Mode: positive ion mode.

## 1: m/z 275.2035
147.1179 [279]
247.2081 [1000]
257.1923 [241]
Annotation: Composition C18H27O2+; not identified further. Confidence 0.99. Eluted at 6.5 min.
Structure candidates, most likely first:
  Platencin SL2, C=C1CCC2C(C)(C(=O)O)CCCC2(C)C1CCC(C)=O as [M+H-H2O]+ 0.15
  C=CCCC12OC1(C)C(=O)CC(C(=C)C)C2(C)CC=C as [M+H]+ 0.03
  something else 0.82
Peak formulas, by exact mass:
  147.1179 C11H15+
  247.2081 C17H27O+
  257.1923 C18H25O+

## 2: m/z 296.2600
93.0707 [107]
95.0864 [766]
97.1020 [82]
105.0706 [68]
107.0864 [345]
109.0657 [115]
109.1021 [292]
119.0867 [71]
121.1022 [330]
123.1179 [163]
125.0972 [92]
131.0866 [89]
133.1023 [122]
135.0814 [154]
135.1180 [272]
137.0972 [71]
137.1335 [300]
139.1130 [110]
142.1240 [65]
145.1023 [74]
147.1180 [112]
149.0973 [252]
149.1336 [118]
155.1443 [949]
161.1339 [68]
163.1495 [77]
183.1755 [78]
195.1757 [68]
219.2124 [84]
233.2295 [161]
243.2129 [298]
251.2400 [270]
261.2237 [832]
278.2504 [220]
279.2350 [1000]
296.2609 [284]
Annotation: Composition C18H34NO2+; not identified further. Confidence 0.99. Eluted at 6.7 min.
Peak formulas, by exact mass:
  93.0707 C7H9+
  95.0864 C7H11+
  97.1020 C7H13+
  105.0706 C8H9+
  107.0864 C8H11+
  109.0657 C7H9O+
  109.1021 C8H13+
  119.0867 C9H11+
  121.1022 C9H13+
  123.1179 C9H15+
  125.0972 C8H13O+
  131.0866 C10H11+
  133.1023 C10H13+
  135.0814 C9H11O+
  135.1180 C10H15+
  137.0972 C9H13O+
  137.1335 C10H17+
  139.1130 C9H15O+
  142.1240 C8H16NO+
  145.1023 C11H13+
  147.1180 C11H15+
  149.0973 C10H13O+
  149.1336 C11H17+
  155.1443 C10H19O+
  161.1339 C12H17+
  163.1495 C12H19+
  183.1755 C12H23O+
  195.1757 C13H23O+
  219.2124 C16H27+
  243.2129 C18H27+
  251.2400 C17H31O+
  261.2237 C18H29O+
  278.2504 C18H32NO+
  279.2350 C18H31O2+
  296.2609 precursor

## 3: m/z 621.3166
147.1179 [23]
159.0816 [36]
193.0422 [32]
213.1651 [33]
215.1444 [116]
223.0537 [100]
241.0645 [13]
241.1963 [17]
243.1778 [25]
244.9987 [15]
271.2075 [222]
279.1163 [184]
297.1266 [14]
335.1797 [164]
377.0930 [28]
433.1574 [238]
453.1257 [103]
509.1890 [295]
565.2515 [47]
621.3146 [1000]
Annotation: C33H51O7P2+; most likely C33H50O7P2 as [M+H]+. No structure assigned. Confidence 0.96. Eluted at 7.6 min.
Structure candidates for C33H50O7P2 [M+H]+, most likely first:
  CC(C)(C)c1ccc(OP2OCC3(CO2)COP(=O)(Oc2ccc(C(C)(C)C)cc2C(C)(C)C)OC3)c(C(C)(C)C)c1 0.30
  CC(C)(C)c1ccc(OP2(=O)OCC3(CO2)COP(=O)(c2ccc(C(C)(C)C)cc2C(C)(C)C)OC3)c(C(C)(C)C)c1 (in silico) 0.04
  something else 0.66
Peak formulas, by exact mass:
  147.1179 C11H15+
  159.0816 C11H11O+
  213.1651 C16H21+
  215.1444 C15H19O+
  223.0537 C11H12O3P+
  241.0645 C11H14O4P+
  241.1963 C18H25+
  244.9987 C5H11O7P2+
  271.2075 C19H27O+
  279.1163 C15H20O3P+
  297.1266 C15H22O4P+
  335.1797 C19H28O3P+
  377.0930 C15H23O7P2+
  433.1574 C19H31O7P2+
  453.1257 C21H27O7P2+
  509.1890 C25H35O7P2+
  565.2515 C29H43O7P2+
  621.3146 precursor

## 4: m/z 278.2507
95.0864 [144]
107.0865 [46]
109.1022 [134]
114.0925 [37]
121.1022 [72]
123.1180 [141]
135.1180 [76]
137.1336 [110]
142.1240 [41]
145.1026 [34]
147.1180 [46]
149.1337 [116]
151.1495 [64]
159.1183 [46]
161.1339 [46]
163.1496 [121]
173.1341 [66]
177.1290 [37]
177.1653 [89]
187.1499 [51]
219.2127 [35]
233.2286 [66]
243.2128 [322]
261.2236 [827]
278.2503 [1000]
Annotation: Composition C18H32NO+; not identified further. This ion alone may not settle the call. Confidence 0.96. Eluted at 7.7 min.
Peak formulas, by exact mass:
  95.0864 C7H11+
  107.0865 C8H11+
  109.1022 C8H13+
  114.0925 C6H12NO+
  121.1022 C9H13+
  123.1180 C9H15+
  135.1180 C10H15+
  137.1336 C10H17+
  142.1240 C8H16NO+
  145.1026 C11H13+
  147.1180 C11H15+
  149.1337 C11H17+
  151.1495 C11H19+
  161.1339 C12H17+
  163.1496 C12H19+
  177.1290 C12H17O+
  177.1653 C13H21+
  219.2127 C16H27+
  233.2286 C17H29+
  243.2128 C18H27+
  261.2236 C18H29O+
  278.2503 precursor

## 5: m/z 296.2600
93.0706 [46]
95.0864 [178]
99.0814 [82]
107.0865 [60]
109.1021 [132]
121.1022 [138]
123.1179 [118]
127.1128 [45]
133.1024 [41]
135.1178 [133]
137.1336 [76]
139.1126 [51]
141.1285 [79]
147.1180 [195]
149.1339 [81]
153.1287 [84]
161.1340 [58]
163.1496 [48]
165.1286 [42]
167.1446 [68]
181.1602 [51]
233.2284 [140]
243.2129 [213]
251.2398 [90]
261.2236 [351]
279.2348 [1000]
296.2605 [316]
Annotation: Composition C18H34NO2+; not identified further. Confidence 1.00. Eluted at 7.8 min.
Peak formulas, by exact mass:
  93.0706 C7H9+
  95.0864 C7H11+
  99.0814 C6H11O+
  107.0865 C8H11+
  109.1021 C8H13+
  121.1022 C9H13+
  123.1179 C9H15+
  127.1128 C8H15O+
  133.1024 C10H13+
  135.1178 C10H15+
  137.1336 C10H17+
  139.1126 C9H15O+
  141.1285 C9H17O+
  147.1180 C11H15+
  149.1339 C11H17+
  153.1287 C10H17O+
  161.1340 C12H17+
  163.1496 C12H19+
  165.1286 C11H17O+
  167.1446 C11H19O+
  181.1602 C12H21O+
  233.2284 C17H29+
  243.2129 C18H27+
  251.2398 C17H31O+
  261.2236 C18H29O+
  279.2348 C18H31O2+
  296.2605 precursor

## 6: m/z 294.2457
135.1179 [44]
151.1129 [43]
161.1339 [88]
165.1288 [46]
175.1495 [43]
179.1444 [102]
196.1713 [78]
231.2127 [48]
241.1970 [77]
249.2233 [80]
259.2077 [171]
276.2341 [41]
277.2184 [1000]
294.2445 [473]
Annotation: Composition C18H32NO2+; not identified further. Confidence 1.00. Eluted at 8.6 min.
Peak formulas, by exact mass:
  135.1179 C10H15+
  151.1129 C10H15O+
  161.1339 C12H17+
  165.1288 C11H17O+
  175.1495 C13H19+
  179.1444 C12H19O+
  196.1713 C12H22NO+
  231.2127 C17H27+
  241.1970 C18H25+
  249.2233 C17H29O+
  259.2077 C18H27O+
  276.2341 C18H30NO+
  277.2184 C18H29O2+
  294.2445 precursor

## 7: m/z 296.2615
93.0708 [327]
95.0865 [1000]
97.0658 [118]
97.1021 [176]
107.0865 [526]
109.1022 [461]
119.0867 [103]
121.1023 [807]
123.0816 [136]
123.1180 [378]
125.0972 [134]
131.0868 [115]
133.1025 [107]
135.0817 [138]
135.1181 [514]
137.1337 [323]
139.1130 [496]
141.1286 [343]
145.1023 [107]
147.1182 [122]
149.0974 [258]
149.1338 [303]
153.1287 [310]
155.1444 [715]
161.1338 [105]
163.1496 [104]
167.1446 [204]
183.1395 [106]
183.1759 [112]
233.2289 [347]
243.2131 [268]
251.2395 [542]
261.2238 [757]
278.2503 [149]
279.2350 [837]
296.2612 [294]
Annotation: Composition C18H34NO2+; not identified further. Confidence 1.00. Eluted at 8.9 min.
Peak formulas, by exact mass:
  93.0708 C7H9+
  95.0865 C7H11+
  97.0658 C6H9O+
  97.1021 C7H13+
  107.0865 C8H11+
  109.1022 C8H13+
  119.0867 C9H11+
  121.1023 C9H13+
  123.0816 C8H11O+
  123.1180 C9H15+
  125.0972 C8H13O+
  131.0868 C10H11+
  133.1025 C10H13+
  135.0817 C9H11O+
  135.1181 C10H15+
  137.1337 C10H17+
  139.1130 C9H15O+
  141.1286 C9H17O+
  145.1023 C11H13+
  147.1182 C11H15+
  149.0974 C10H13O+
  149.1338 C11H17+
  153.1287 C10H17O+
  155.1444 C10H19O+
  161.1338 C12H17+
  163.1496 C12H19+
  167.1446 C11H19O+
  183.1395 C11H19O2+
  183.1759 C12H23O+
  233.2289 C17H29+
  243.2131 C18H27+
  251.2395 C17H31O+
  261.2238 C18H29O+
  278.2503 C18H32NO+
  279.2350 C18H31O2+
  296.2612 precursor

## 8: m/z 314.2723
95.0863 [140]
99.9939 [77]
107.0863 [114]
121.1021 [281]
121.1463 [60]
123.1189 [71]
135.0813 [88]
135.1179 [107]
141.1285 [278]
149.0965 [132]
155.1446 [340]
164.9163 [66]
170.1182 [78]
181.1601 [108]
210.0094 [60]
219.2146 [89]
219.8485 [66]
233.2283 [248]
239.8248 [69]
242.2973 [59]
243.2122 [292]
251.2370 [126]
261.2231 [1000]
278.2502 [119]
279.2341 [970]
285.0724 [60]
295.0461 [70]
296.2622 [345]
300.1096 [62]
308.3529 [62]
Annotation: Composition C18H36NO3+; not identified further. Confidence 1.00. Eluted at 8.9 min.
Peak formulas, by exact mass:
  95.0863 C7H11+
  107.0863 C8H11+
  121.1021 C9H13+
  135.0813 C9H11O+
  135.1179 C10H15+
  141.1285 C9H17O+
  149.0965 C10H13O+
  155.1446 C10H19O+
  170.1182 C9H16NO2+
  181.1601 C12H21O+
  233.2283 C17H29+
  243.2122 C18H27+
  261.2231 C18H29O+
  278.2502 C18H32NO+
  279.2341 C18H31O2+

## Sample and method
Sample origin: Mus musculus
Mass spectrometer: LTQ Orbitrap Velos
Preparation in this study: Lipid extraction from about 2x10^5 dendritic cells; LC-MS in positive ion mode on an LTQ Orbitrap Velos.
Run details: time: 24 h; method: lipidomics, positive mode, LTQ Orbitrap Velos; material: dendritic cells; treatment: West Nile virus wild type (WNV-NY)
Title: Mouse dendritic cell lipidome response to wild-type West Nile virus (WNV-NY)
